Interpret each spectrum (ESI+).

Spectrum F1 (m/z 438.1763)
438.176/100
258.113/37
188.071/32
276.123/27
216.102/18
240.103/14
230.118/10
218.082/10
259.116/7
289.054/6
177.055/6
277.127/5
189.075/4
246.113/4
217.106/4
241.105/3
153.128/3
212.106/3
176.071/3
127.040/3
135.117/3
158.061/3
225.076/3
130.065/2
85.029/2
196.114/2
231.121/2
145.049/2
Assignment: Ion C21H28NO9+, likely [M+H]+ of C21H27NO9; structure open. It comes off at 116 s.
Peaks: 438.176 C21H28NO9+ precursor | 289.054 C11H13O9+ loss of C10H15N | 276.123 C15H18NO4+ loss of C6H10O5 | 258.113 C15H16NO3+ loss of C6H12O6 | 246.113 C14H16NO3+ loss of C7H12O6 | 240.103 C15H14NO2+ loss of C6H14O7 | 230.118 C14H16NO2+ | 225.076 C11H13O5+ | 218.082 C12H12NO3+ | 216.102 C13H14NO2+ | 188.071 C11H10NO2+ | 177.055 C10H9O3+ | 176.071 C10H10NO2+ | 153.128 C10H17O+ | 145.049 C6H9O4+ | 135.117 C10H15+ | 130.065 C9H8N+ | 85.029 C4H5O2+

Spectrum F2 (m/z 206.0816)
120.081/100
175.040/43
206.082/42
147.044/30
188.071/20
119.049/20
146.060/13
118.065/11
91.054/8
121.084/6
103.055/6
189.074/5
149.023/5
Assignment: Composition C11H12NO3+; not identified further. Possibly formed in the source. It comes off at 117 s.
Peaks: 206.082 C11H12NO3+ precursor | 188.071 C11H10NO2+ loss of H2O | 175.040 C10H7O3+ loss of CH5N | 149.023 C8H5O3+ loss of C3H7N | 147.044 C9H7O2+ loss of C2H5NO | 146.060 C9H8NO+ loss of C2H4O2 | 120.081 C8H10N+ loss of C3H2O3 | 119.049 C8H7O+ loss of C3H5NO2 | 118.065 C8H8N+ loss of C3H4O3 | 103.055 C8H7+ loss of C3H5NO3 | 91.054 C7H7+ loss of C4H5NO3

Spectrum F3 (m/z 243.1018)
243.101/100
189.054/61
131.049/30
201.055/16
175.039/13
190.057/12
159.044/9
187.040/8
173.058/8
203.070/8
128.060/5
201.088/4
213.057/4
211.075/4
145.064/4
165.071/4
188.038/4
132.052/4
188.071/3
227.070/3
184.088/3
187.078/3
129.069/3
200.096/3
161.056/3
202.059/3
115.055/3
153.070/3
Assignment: Composition C15H15O3+; not identified further. Likely class: Coumarins and derivatives. It comes off at 128 s.
Peaks: 243.101 C15H15O3+ precursor | 227.070 C14H11O3+ loss of CH4 | 211.075 C14H11O2+ loss of CH4O | 203.070 C12H11O3+ loss of C3H4 | 201.055 C12H9O3+ loss of C3H6 | 189.054 C11H9O3+ loss of C4H6 | 175.039 C10H7O3+ loss of C5H8 | 165.071 C13H9+ loss of C2H6O3 | 159.044 C10H7O2+ loss of C5H8O | 153.070 C12H9+ loss of C3H6O3 | 131.049 C9H7O+ loss of C6H8O2 | 115.055 C9H7+ loss of C6H8O3

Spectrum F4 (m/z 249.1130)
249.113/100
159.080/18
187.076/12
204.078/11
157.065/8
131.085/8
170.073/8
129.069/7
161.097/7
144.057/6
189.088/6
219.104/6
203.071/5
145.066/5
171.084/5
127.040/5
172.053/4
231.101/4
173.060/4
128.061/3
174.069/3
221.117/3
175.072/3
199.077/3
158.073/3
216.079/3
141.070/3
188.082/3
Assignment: Composition C14H17O4+; not identified further. It comes off at 130 s.
Peaks: 249.113 C14H17O4+ precursor | 231.101 C14H15O3+ loss of H2O | 221.117 C13H17O3+ loss of CO | 216.079 C13H12O3+• | 204.078 C12H12O3+• | 203.071 C12H11O3+ loss of C2H6O | 187.076 C12H11O2+ loss of C2H6O2 | 173.060 C11H9O2+ loss of C3H8O2 | 172.053 C11H8O2+• | 170.073 C12H10O+• | 161.097 C11H13O+ loss of C3H4O3 | 159.080 C11H11O+ loss of C3H6O3 | 158.073 C11H10O+• | 157.065 C11H9O+ loss of C3H8O3 | 144.057 C10H8O+• | 141.070 C11H9+ loss of C3H8O4 | 131.085 C10H11+ loss of C4H6O4 | 128.061 C10H8+• | 127.040 C6H7O3+ loss of C8H10O

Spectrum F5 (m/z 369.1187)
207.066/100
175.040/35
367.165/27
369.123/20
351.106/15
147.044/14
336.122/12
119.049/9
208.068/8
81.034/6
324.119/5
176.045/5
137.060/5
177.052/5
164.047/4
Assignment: Composition C17H21O9+; not identified further. It comes off at 133 s.
Peaks: 351.106 C17H19O8+ loss of H2O | 207.066 C11H11O4+ loss of C6H10O5 | 175.040 C10H7O3+ loss of C7H14O6 | 147.044 C9H7O2+ | 137.060 C8H9O2+ | 119.049 C8H7O+ | 81.034 C5H5O+

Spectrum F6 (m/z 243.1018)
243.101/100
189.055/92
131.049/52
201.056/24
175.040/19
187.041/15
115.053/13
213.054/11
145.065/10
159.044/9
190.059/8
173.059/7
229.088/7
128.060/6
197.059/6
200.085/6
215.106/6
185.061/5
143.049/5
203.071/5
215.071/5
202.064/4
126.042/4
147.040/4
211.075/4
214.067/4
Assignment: Composition C15H15O3+; not identified further. It comes off at 135 s.
Peaks: 243.101 C15H15O3+ precursor | 215.106 C14H15O2+ loss of CO | 215.071 C13H11O3+ loss of C2H4 | 213.054 C13H9O3+ loss of C2H6 | 211.075 C14H11O2+ loss of CH4O | 203.071 C12H11O3+ loss of C3H4 | 197.059 C13H9O2+ loss of C2H6O | 189.055 C11H9O3+ loss of C4H6 | 185.061 C12H9O2+ loss of C3H6O | 175.040 C10H7O3+ loss of C5H8 | 173.059 C11H9O2+ loss of C4H6O | 159.044 C10H7O2+ loss of C5H8O | 145.065 C10H9O+ loss of C5H6O2 | 143.049 C10H7O+ loss of C5H8O2 | 131.049 C9H7O+ loss of C6H8O2

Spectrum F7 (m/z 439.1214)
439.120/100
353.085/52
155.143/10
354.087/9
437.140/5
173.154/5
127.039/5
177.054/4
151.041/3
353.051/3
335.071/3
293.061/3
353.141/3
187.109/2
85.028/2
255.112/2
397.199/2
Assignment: Ion C18H24NaO11+, likely [M+Na]+ of C18H24O11; structure open. It comes off at 137 s.
Ranked candidates for C18H24O11 [M+Na]+: 0.22 COc1cc(C(=O)OCC2OC(OC(C)(C)C(=O)O)C(O)C(O)C2O)ccc1O (in silico) | 0.78 something else
Peaks: 439.120 C18H24NaO11+ precursor | 187.109 C11H16NaO+ | 177.054 C10H9O3+ | 173.154 C10H21O2+ | 155.143 C10H19O+ | 127.039 C6H7O3+ | 85.028 C4H5O2+

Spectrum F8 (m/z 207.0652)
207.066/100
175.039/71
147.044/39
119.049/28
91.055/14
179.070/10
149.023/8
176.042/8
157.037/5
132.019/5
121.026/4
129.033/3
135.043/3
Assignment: Composition C11H11O4+; not identified further. Likely class: Cinnamic acids and derivatives. It comes off at 138 s.
Peaks: 207.066 C11H11O4+ precursor | 179.070 C10H11O3+ loss of CO | 175.039 C10H7O3+ loss of CH4O | 149.023 C8H5O3+ loss of C3H6O | 147.044 C9H7O2+ loss of C2H4O2 | 119.049 C8H7O+ loss of C3H4O3 | 91.055 C7H7+ loss of C4H4O4

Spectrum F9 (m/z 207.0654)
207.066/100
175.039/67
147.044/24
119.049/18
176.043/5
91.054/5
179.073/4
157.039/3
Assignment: Composition C11H11O4+; not identified further. It comes off at 139 s.
Peaks: 207.066 C11H11O4+ precursor | 175.039 C10H7O3+ loss of CH4O | 147.044 C9H7O2+ loss of C2H4O2 | 119.049 C8H7O+ loss of C3H4O3 | 91.054 C7H7+ loss of C4H4O4

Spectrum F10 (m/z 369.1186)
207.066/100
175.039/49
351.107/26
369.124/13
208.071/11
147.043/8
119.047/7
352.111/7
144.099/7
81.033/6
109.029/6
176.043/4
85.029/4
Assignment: Composition C17H21O9+; not identified further. It comes off at 140 s.
Peaks: 351.107 C17H19O8+ loss of H2O | 207.066 C11H11O4+ loss of C6H10O5 | 175.039 C10H7O3+ loss of C7H14O6 | 109.029 C6H5O2+ | 85.029 C4H5O2+ | 81.033 C5H5O+

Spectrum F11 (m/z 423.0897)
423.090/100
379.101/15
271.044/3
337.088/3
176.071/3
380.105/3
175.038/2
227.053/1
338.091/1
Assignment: Ion C17H20NaO11+, likely [M+Na]+ of C17H20O11; structure open. It comes off at 145 s.
Ranked candidates for C17H20O11 [M+Na]+: 0.21 COC(=O)c1ccccc1OC1OC(COC(=O)CC(=O)O)C(O)C(O)C1O (in silico) | 0.79 something else
Peaks: 423.090 C17H20NaO11+ precursor | 379.101 C16H20NaO9+ loss of CO2 | 337.088 C14H18NaO8+ loss of C3H2O3 | 271.044 C11H11O8+ loss of C6H9NaO3 | 227.053 C8H12NaO6+ loss of C9H8O5 | 175.038 C8H8NaO3+

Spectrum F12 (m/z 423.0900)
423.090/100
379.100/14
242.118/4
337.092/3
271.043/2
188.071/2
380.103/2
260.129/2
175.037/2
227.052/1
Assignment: Ion C17H20NaO11+, likely [M+Na]+ of C17H20O11; structure open. It comes off at 147 s.
Peaks: 423.090 C17H20NaO11+ precursor | 379.100 C16H20NaO9+ loss of CO2 | 337.092 C16H17O8+ loss of CH3NaO3 | 271.043 C9H12NaO8+ loss of C8H8O3 | 227.052 C8H12NaO6+ loss of C9H8O5 | 175.037 C8H8NaO3+

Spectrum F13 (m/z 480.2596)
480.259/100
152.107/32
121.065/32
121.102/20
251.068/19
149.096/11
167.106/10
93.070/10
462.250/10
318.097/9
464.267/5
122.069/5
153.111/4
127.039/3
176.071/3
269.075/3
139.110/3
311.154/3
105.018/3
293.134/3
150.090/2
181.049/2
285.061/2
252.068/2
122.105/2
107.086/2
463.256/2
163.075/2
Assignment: Ion C25H38NO8+, likely [M+H]+ of C25H37NO8; structure open. Likely class: Saccharolipids. It comes off at 148 s.
Peaks: 480.259 C25H38NO8+ precursor | 462.250 C25H36NO7+ loss of H2O | 285.061 C12H13O8+ loss of C13H25N | 181.049 C9H9O4+ | 176.071 C10H10NO2+ | 167.106 C10H15O2+ | 163.075 C10H11O2+ | 152.107 C9H14NO+ | 149.096 C10H13O+ | 127.039 C6H7O3+ | 121.102 C9H13+ | 121.065 C8H9O+ | 107.086 C8H11+ | 105.018 C3H5O4+ | 93.070 C7H9+

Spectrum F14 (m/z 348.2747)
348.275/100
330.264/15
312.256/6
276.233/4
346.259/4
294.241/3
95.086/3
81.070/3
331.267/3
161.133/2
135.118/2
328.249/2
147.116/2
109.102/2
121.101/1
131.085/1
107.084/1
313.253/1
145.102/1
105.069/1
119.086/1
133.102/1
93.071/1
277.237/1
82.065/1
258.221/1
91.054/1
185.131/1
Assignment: Ion C18H38NO5+, likely [M+H]+ of C18H37NO5; structure open. It comes off at 151 s.
Peaks: 348.275 C18H38NO5+ precursor | 330.264 C18H36NO4+ loss of H2O | 276.233 C18H30NO+ loss of H8O4 | 258.221 C18H28N+ loss of H10O5 | 161.133 C12H17+ loss of C6H21NO5 | 147.116 C11H15+ | 145.102 C11H13+ | 135.118 C10H15+ | 133.102 C10H13+ | 131.085 C10H11+ | 121.101 C9H13+ | 119.086 C9H11+ | 109.102 C8H13+ | 105.069 C8H9+ | 95.086 C7H11+ | 91.054 C7H7+ | 82.065 C5H8N+ | 81.070 C6H9+

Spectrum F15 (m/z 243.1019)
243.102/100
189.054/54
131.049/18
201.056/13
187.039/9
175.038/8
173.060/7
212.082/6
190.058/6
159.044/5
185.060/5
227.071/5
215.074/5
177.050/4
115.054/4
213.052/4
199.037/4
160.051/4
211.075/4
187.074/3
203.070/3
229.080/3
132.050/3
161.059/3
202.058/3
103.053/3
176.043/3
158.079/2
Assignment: Composition C15H15O3+; not identified further. Likely class: Coumarins and derivatives. It comes off at 152 s.
Peaks: 243.102 C15H15O3+ precursor | 227.071 C14H11O3+ loss of CH4 | 211.075 C14H11O2+ loss of CH4O | 203.070 C12H11O3+ loss of C3H4 | 201.056 C12H9O3+ loss of C3H6 | 189.054 C11H9O3+ loss of C4H6 | 187.039 C11H7O3+ loss of C4H8 | 185.060 C12H9O2+ loss of C3H6O | 173.060 C11H9O2+ loss of C4H6O | 161.059 C10H9O2+ loss of C5H6O | 159.044 C10H7O2+ loss of C5H8O | 131.049 C9H7O+ loss of C6H8O2 | 115.054 C9H7+ loss of C6H8O3 | 103.053 C8H7+ loss of C7H8O3

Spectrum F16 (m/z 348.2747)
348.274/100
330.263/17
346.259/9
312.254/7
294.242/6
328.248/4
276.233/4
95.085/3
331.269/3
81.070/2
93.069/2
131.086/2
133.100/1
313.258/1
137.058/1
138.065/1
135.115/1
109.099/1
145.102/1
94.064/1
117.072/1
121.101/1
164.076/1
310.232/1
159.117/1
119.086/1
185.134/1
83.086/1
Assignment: Ion C18H38NO5+, likely [M+H]+ of C18H37NO5; structure open. It comes off at 153 s.
Peaks: 348.274 C18H38NO5+ precursor | 330.263 C18H36NO4+ loss of H2O | 312.254 C18H34NO3+ loss of 2 H2O | 294.242 C18H32NO2+ loss of 3 H2O | 276.233 C18H30NO+ loss of H8O4 | 159.117 C12H15+ loss of C6H23NO5 | 131.086 C10H11+ | 121.101 C9H13+ | 119.086 C9H11+ | 95.085 C7H11+ | 93.069 C7H9+ | 83.086 C6H11+ | 81.070 C6H9+

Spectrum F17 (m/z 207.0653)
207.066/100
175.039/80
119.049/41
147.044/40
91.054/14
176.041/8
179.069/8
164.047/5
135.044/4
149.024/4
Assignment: Composition C11H11O4+; not identified further. Likely class: Cinnamic acids and derivatives. Possibly formed in the source. It comes off at 153 s.
Peaks: 207.066 C11H11O4+ precursor | 175.039 C10H7O3+ loss of CH4O | 149.024 C8H5O3+ loss of C3H6O | 147.044 C9H7O2+ loss of C2H4O2 | 135.044 C8H7O2+ loss of C3H4O2 | 119.049 C8H7O+ loss of C3H4O3 | 91.054 C7H7+ loss of C4H4O4

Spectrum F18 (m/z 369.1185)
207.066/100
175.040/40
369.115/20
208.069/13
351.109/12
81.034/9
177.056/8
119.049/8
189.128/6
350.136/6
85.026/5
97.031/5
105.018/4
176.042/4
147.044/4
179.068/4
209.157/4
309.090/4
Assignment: Composition C17H21O9+; not identified further. It comes off at 154 s.
Peaks: 369.115 C17H21O9+ precursor | 207.066 C11H11O4+ loss of C6H10O5 | 189.128 C13H17O+ loss of C4H4O8 | 175.040 C10H7O3+ loss of C7H14O6 | 147.044 C9H7O2+ | 119.049 C8H7O+ | 105.018 C3H5O4+ | 81.034 C5H5O+

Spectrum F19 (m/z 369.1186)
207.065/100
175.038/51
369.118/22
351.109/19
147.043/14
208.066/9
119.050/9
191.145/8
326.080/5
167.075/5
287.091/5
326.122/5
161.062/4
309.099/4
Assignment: Composition C17H21O9+; not identified further. Likely class: Cinnamic acids and derivatives. It comes off at 156 s.
Peaks: 369.118 C17H21O9+ precursor | 351.109 C17H19O8+ loss of H2O | 287.091 C16H15O5+ loss of CH6O4 | 207.065 C11H11O4+ loss of C6H10O5 | 175.038 C10H7O3+ loss of C7H14O6 | 147.043 C9H7O2+ | 119.050 C8H7O+

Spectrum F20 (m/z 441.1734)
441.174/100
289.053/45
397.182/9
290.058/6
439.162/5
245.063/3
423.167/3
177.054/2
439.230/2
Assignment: Ion C19H30NaO10+, likely [M+Na]+ of C19H30O10; structure open. It comes off at 160 s.
Ranked candidates for C19H30O10 [M+Na]+: 0.17 CC(C)C1=CC(OC2OC(COC(=O)CC(=O)O)C(O)C(O)C2O)C(C)(O)CC1 | 0.05 C=CC(C)(O)CCC=C(C)COC1OC(COC(=O)CC(=O)O)C(O)C(O)C1O (in silico) | 0.78 something else
Peaks: 441.174 C19H30NaO10+ precursor | 397.182 C18H30NaO8+ loss of CO2 | 289.053 C9H14NaO9+ loss of C10H16O | 245.063 C8H14NaO7+ loss of C11H16O3 | 177.054 C10H9O3+

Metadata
Organism or sample type: Citrus sinensis
MS platform: maXis 4G
Preparation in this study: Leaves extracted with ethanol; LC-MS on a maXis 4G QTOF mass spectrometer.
Method: maXis 4G LC-MS
Extract: ethanol
Material: leaf
Title: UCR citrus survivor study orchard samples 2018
Keywords: citrus, greening, HLB, leaf, orchard, florida
